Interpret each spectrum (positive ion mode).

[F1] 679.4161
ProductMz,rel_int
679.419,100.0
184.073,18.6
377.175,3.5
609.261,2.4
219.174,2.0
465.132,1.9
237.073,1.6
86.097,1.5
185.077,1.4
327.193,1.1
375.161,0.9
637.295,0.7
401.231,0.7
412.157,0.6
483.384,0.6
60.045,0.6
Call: No confident match or formula. Retention 8.1 min.

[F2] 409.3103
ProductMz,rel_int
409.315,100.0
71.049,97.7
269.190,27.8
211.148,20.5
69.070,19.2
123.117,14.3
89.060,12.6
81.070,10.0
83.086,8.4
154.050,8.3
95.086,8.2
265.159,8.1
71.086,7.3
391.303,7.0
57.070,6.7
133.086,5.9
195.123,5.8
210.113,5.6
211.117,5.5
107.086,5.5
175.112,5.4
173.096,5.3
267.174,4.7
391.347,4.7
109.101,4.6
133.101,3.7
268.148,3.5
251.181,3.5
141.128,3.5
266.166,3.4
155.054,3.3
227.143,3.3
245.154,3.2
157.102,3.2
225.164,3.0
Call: No confident match or formula. Retention 8.1 min.

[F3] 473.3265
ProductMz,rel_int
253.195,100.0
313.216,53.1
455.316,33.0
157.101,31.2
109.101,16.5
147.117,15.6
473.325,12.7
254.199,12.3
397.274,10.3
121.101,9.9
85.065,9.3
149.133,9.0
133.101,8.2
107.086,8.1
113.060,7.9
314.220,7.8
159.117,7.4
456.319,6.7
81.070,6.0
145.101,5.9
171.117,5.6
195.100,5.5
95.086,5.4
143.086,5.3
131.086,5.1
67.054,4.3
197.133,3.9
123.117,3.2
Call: Composition C29H45O5+; not identified further. Estimated probability 1.00. Retention 8.2 min.
Peak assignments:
  67.054: C5H7+
  81.070: C6H9+
  85.065: C5H9O+
  95.086: C7H11+
  107.086: C8H11+
  109.101: C8H13+
  113.060: C6H9O2+
  121.101: C9H13+
  131.086: C10H11+
  133.101: C10H13+
  143.086: C11H11+
  145.101: C11H13+
  147.117: C11H15+
  149.133: C11H17+
  157.101: C12H13+
  159.117: C12H15+
  171.117: C13H15+
  253.195: C19H25+
  313.216: C21H29O2+
  397.274: C26H37O3+ (C3H8O2 lost)
  455.316: C29H43O4+ (H2O lost)
  473.325: precursor

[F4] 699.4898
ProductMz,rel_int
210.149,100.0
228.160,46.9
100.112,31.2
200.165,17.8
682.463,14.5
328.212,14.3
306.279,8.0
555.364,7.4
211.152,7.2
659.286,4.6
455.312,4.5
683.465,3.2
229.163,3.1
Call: [M+NH4]+ of Enniatin A (C36H63N3O9); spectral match. CCC(C)C1C(=O)OC(C(C)C)C(=O)N(C)C(C(C)CC)C(=O)OC(C(C)C)C(=O)N(C)C(C(C)CC)C(=O)OC(C(C)C)C(=O)N1C Isomers are not excluded. Compound class: Organic acids and derivatives > Peptidomimetics. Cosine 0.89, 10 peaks. Retention 8.2 min.
Peak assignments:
  100.112: C6H14N+
  200.165: C11H22NO2+
  210.149: C12H20NO2+
  228.160: C12H22NO3+
  328.212: C17H30NO5+
  455.312: C24H43N2O6+
  555.364: C29H51N2O8+
  682.463: C36H64N3O9+ (NH3 lost)

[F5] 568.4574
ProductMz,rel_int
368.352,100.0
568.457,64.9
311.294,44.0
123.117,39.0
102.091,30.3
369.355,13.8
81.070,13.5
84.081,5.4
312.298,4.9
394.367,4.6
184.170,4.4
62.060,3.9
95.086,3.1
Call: C33H62NO6+; most likely C33H61NO6 as [M+H]+. No structure assigned. Likely class: Fatty Acyls. Estimated probability 0.97. Retention 8.2 min.
Peak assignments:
  81.070: C6H9+
  84.081: C5H10N+
  102.091: C5H12NO+
  123.117: C9H15+
  184.170: C11H22NO+
  311.294: C20H39O2+
  368.352: C23H46NO2+
  394.367: C25H48NO2+
  568.457: precursor
Structure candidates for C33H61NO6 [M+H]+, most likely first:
  CCCCCCCCCCCCCCCCCC(=O)OCCN1C(C)(C)CC(OC(=O)CCC(=O)O)CC1(C)C (in silico) (0.22)
  none of these (0.78)

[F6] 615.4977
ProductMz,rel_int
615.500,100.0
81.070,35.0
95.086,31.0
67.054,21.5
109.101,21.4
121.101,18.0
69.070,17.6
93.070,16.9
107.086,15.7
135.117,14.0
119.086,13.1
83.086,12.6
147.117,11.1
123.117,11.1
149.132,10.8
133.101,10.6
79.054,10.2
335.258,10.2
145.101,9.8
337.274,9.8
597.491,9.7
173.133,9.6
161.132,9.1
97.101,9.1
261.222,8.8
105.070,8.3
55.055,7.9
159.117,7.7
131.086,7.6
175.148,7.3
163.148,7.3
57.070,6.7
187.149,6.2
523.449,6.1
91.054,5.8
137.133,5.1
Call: C39H67O5+; most likely C39H66O5 as [M+H]+. No structure assigned. Likely class: Glycerolipids. Estimated probability 0.96. Retention 8.3 min.
Peak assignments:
  55.055: C4H7+
  57.070: C4H9+
  67.054: C5H7+
  69.070: C5H9+
  79.054: C6H7+
  81.070: C6H9+
  83.086: C6H11+
  91.054: C7H7+
  93.070: C7H9+
  95.086: C7H11+
  97.101: C7H13+
  105.070: C8H9+
  107.086: C8H11+
  109.101: C8H13+
  119.086: C9H11+
  121.101: C9H13+
  123.117: C9H15+
  131.086: C10H11+
  133.101: C10H13+
  135.117: C10H15+
  137.133: C10H17+
  145.101: C11H13+
  147.117: C11H15+
  149.132: C11H17+
  159.117: C12H15+
  161.132: C12H17+
  163.148: C12H19+
  173.133: C13H17+
  175.148: C13H19+
  187.149: C14H19+
  261.222: C18H29O+
  335.258: C21H35O3+
  337.274: C21H37O3+
  615.500: precursor

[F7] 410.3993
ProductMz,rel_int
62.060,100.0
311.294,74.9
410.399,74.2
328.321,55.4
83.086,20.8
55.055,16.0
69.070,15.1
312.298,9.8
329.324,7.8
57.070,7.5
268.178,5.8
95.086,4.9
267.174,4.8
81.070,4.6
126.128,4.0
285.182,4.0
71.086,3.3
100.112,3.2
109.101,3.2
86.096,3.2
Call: Lipid: NAE 24:1 (C26H51NO2, [M+H]+). Double-bond position and branching are not determined. Retention 8.3 min.
Peak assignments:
  55.055: C4H7+
  57.070: C4H9+
  62.060: C2H8NO+
  69.070: C5H9+
  81.070: C6H9+
  83.086: C6H11+
  95.086: C7H11+
  126.128: C8H16N+
  311.294: C20H39O2+ (C6H13N lost)
  328.321: C20H42NO2+ (C6H10 lost)
  410.399: precursor

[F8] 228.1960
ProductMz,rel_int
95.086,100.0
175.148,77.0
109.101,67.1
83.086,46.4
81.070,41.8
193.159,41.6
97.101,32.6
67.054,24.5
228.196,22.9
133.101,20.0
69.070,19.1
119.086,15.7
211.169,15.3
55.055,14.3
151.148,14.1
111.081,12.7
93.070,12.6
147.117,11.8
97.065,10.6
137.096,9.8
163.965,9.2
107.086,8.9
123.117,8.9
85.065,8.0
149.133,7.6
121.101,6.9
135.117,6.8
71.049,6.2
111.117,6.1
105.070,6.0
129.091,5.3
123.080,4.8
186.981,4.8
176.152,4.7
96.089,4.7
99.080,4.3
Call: Composition C13H26NO2+; not identified further. Likely class: Fatty Acyls. Estimated probability 1.00. Retention 8.3 min.
Peak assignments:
  55.055: C4H7+
  67.054: C5H7+
  69.070: C5H9+
  71.049: C4H7O+
  81.070: C6H9+
  83.086: C6H11+
  85.065: C5H9O+
  93.070: C7H9+
  95.086: C7H11+
  97.065: C6H9O+
  97.101: C7H13+
  99.080: C6H11O+
  105.070: C8H9+
  107.086: C8H11+
  109.101: C8H13+
  111.081: C7H11O+
  111.117: C8H15+
  119.086: C9H11+
  121.101: C9H13+
  123.080: C8H11O+
  123.117: C9H15+
  129.091: C7H13O2+ (C6H13N lost)
  133.101: C10H13+ (C3H13NO2 lost)
  135.117: C10H15+ (C3H11NO2 lost)
  147.117: C11H15+ (C2H11NO2 lost)
  149.133: C11H17+ (C2H9NO2 lost)
  151.148: C11H19+ (C2H7NO2 lost)
  175.148: C13H19+ (2 H2O + NH3 lost)
  193.159: C13H21O+ (H2O + NH3 lost)
  211.169: C13H23O2+ (NH3 lost)
  228.196: precursor

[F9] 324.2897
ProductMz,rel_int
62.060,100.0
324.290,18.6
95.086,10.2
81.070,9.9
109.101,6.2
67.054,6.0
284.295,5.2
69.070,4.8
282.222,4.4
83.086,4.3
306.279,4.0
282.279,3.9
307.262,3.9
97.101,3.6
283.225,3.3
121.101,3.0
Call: [M+H]+ of NAE 18:2, C20H37NO2. Estimated probability 0.96. Retention 8.3 min.
Peak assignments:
  62.060: C2H8NO+
  67.054: C5H7+
  69.070: C5H9+
  81.070: C6H9+
  83.086: C6H11+
  95.086: C7H11+
  109.101: C8H13+
  324.290: precursor

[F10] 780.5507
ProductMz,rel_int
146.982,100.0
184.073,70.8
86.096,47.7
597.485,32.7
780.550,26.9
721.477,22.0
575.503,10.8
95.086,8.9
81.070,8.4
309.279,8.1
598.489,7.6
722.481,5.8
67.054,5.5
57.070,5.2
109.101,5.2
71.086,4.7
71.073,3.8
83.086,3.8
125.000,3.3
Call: C42H80NNaO8P+; most likely C42H80NO8P as [M+Na]+. No structure assigned. Likely class: Glycerophospholipids. Estimated probability 0.96. Retention 8.4 min.
Peak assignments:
  57.070: C4H9+
  67.054: C5H7+
  71.086: C5H11+
  81.070: C6H9+
  86.096: C5H12N+
  95.086: C7H11+
  109.101: C8H13+
  146.982: C2H5NaO4P+
  309.279: C20H37O2+
  721.477: C39H71NaO8P+ (C3H9N lost)
  780.550: precursor

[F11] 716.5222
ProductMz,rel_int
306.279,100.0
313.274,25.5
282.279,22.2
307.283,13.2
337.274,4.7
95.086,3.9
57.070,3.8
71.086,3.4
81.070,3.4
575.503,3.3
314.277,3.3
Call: Composition C39H75NO8P+; not identified further. Likely class: Glycerophospholipids. Estimated probability 0.96. Retention 8.4 min.
Peak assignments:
  282.279: C18H36NO+
  306.279: C20H36NO+
  313.274: C19H37O3+
  337.274: C21H37O3+

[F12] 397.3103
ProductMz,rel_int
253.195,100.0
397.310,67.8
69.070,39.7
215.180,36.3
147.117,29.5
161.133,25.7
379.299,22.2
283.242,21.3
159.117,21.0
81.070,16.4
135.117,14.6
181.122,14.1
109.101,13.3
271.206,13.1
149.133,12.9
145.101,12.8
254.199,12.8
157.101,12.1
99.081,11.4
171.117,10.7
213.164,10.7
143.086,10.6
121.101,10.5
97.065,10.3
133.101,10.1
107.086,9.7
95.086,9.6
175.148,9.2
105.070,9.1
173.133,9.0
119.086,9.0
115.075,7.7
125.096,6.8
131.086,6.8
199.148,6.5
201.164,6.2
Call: Composition C27H41O2+; not identified further. Estimated probability 1.00. Retention 8.4 min.
Peak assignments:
  69.070: C5H9+
  81.070: C6H9+
  95.086: C7H11+
  97.065: C6H9O+
  99.081: C6H11O+
  105.070: C8H9+
  107.086: C8H11+
  109.101: C8H13+
  115.075: C6H11O2+
  119.086: C9H11+
  121.101: C9H13+
  125.096: C8H13O+
  131.086: C10H11+
  133.101: C10H13+
  135.117: C10H15+
  143.086: C11H11+
  145.101: C11H13+
  147.117: C11H15+
  149.133: C11H17+
  157.101: C12H13+
  159.117: C12H15+
  161.133: C12H17+
  171.117: C13H15+
  173.133: C13H17+
  175.148: C13H19+
  181.122: C11H17O2+
  199.148: C15H19+
  201.164: C15H21+
  213.164: C16H21+
  215.180: C16H23+
  253.195: C19H25+
  271.206: C19H27O+
  283.242: C21H31+
  379.299: C27H39O+ (H2O lost)
  397.310: precursor

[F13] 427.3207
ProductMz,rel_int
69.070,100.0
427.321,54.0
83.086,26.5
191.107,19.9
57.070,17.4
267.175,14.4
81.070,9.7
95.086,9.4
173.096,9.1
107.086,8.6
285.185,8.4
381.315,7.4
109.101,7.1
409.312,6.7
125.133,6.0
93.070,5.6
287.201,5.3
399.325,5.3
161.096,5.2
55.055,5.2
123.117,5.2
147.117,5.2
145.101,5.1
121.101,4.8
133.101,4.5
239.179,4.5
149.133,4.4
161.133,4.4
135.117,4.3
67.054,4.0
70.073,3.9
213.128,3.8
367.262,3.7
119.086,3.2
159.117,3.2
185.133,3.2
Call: C28H43O3+; most likely C28H42O3 as [M+H]+. No structure assigned. Likely class: Steroids and steroid derivatives. Estimated probability 0.80. Retention 8.4 min.
Peak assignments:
  55.055: C4H7+
  57.070: C4H9+
  69.070: C5H9+
  81.070: C6H9+
  83.086: C6H11+
  93.070: C7H9+
  95.086: C7H11+
  107.086: C8H11+
  109.101: C8H13+
  121.101: C9H13+
  123.117: C9H15+
  125.133: C9H17+
  133.101: C10H13+
  135.117: C10H15+
  145.101: C11H13+
  147.117: C11H15+
  149.133: C11H17+
  161.096: C11H13O+
  161.133: C12H17+
  173.096: C12H13O+
  191.107: C12H15O2+
  239.179: C18H23+
  267.175: C19H23O+
  285.185: C19H25O2+
  287.201: C19H27O2+
  381.315: C27H41O+ (CH2O2 lost)
  399.325: C27H43O2+ (CO lost)
  427.321: precursor
Structure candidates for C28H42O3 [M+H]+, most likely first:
  5,8-Epidioxyergosta-6,9(11),22-trien-3-ol, CC(C)C(C)C=CC(C)C1CCC2C34C=CC5(CC(O)CCC5(C)C3=CCC12C)OO4 (0.07)
  CC(C)C(C)C=CC(C)C1CCC2C3C(=O)C4OC45CC(O)CCC5(C)C3=CCC12C (0.06)
  none of these (0.87)

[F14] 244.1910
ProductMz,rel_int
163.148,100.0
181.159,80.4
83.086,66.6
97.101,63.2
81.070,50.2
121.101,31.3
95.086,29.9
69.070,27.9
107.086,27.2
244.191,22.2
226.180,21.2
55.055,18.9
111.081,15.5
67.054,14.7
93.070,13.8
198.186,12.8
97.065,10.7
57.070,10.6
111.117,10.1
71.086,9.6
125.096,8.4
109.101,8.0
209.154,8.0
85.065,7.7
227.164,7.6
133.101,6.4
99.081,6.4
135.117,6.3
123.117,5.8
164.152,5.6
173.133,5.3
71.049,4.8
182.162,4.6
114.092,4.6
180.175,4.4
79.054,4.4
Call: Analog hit: Brassylic acid | O=C(O)CCCCCCCCCCCC(=O)O | [M+H]+ | delta -0.9840 | +HN -O. 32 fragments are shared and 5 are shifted. So [M+H]+ of C13H25NO3. Probably O replaced by NH (such as acid to amide); the site is not known. The link is tentative. Retention 8.4 min.
Peak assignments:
  55.055: C4H7+
  57.070: C4H9+
  67.054: C5H7+
  69.070: C5H9+
  71.049: C4H7O+
  71.086: C5H11+
  79.054: C6H7+
  81.070: C6H9+
  83.086: C6H11+
  85.065: C5H9O+
  93.070: C7H9+
  95.086: C7H11+
  97.065: C6H9O+
  97.101: C7H13+
  107.086: C8H11+
  109.101: C8H13+
  111.081: C7H11O+
  114.092: C6H12NO+
  121.101: C9H13+
  123.117: C9H15+
  125.096: C8H13O+
  135.117: C10H15+
  163.148: C12H19+ (CH7NO3 lost)
  173.133: C13H17+ (H9NO3 lost)
  180.175: C12H22N+ (CH2O2 + H2O lost)
  181.159: C12H21O+ (CH5NO2 lost)
  198.186: C12H24NO+ (CH2O2 lost)
  209.154: C13H21O2+ (H2O + NH3 lost)
  226.180: C13H24NO2+ (H2O lost)
  227.164: C13H23O3+ (NH3 lost)
  244.191: precursor

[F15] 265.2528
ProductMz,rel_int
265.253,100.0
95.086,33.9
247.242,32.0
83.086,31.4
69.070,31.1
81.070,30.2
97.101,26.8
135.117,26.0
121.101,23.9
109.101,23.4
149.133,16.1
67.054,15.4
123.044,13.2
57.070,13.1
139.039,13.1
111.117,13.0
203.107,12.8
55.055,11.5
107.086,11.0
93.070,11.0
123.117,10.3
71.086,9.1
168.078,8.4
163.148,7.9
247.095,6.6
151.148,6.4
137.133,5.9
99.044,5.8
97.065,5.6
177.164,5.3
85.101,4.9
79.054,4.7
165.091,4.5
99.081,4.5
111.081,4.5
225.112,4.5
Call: FA 18:1, C18H34O2, [M+H-H2O]+ (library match). (fatty acid). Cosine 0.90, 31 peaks. Retention 8.5 min.
Peak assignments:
  55.055: C4H7+
  57.070: C4H9+
  67.054: C5H7+
  69.070: C5H9+
  71.086: C5H11+
  79.054: C6H7+
  81.070: C6H9+
  83.086: C6H11+
  85.101: C6H13+
  93.070: C7H9+
  95.086: C7H11+
  97.065: C6H9O+
  97.101: C7H13+
  99.081: C6H11O+
  107.086: C8H11+
  109.101: C8H13+
  111.081: C7H11O+
  111.117: C8H15+
  121.101: C9H13+
  123.117: C9H15+
  135.117: C10H15+
  137.133: C10H17+
  149.133: C11H17+
  151.148: C11H19+
  163.148: C12H19+
  177.164: C13H21+ (C5H12O lost)
  247.242: C18H31+ (H2O lost)
  265.253: precursor

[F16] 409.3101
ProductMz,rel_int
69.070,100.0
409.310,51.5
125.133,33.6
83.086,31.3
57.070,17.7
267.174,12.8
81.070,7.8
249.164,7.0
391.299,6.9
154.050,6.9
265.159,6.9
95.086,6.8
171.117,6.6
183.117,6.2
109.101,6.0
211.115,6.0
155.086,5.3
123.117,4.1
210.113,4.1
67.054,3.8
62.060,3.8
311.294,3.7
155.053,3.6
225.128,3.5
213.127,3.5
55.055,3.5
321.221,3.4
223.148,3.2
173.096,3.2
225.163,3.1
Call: Composition C28H41O2+; not identified further. Estimated probability 0.97. Retention 8.5 min.
Peak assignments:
  57.070: C4H9+
  69.070: C5H9+
  81.070: C6H9+
  83.086: C6H11+
  95.086: C7H11+
  109.101: C8H13+
  123.117: C9H15+
  125.133: C9H17+
  155.086: C12H11+
  171.117: C13H15+
  183.117: C14H15+
  249.164: C19H21+
  265.159: C19H21O+
  267.174: C19H23O+
  391.299: C28H39O+ (H2O lost)
  409.310: precursor
Structure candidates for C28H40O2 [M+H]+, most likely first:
  Tricholimbrin C, Cc1c2c(cc3c1CCC1(C)C3C(=O)CC1C(C)C=CC(C)C(C)C)CCC(O)C2 (0.08)
  Citreoanthrasteroide A, Cc1c2c(cc3c1C(=O)CC1(C)C3CCC1C(C)C=CC(C)C(C)C)CCC(O)C2 (0.03)
  none of these (0.89)

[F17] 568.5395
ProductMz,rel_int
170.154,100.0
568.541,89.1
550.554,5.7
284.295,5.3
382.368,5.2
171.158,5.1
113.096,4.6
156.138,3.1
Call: Unknown. Retention 8.6 min.

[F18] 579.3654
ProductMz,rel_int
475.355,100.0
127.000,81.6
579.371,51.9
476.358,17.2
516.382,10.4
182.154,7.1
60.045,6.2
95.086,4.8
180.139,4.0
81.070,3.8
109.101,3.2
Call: No annotation. Retention 8.6 min.

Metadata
Organism: Alternaria
Acquired on: Q Exactive
Preparation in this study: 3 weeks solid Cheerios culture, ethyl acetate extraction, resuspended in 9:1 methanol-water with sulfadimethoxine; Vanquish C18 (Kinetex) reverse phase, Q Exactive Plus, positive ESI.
Material: fungal culture extract
Time: 3 weeks
Extract: ethyl acetate
Method: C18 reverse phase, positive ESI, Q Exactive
Title: Chemical and Genetic Fungal Diversity
Accession: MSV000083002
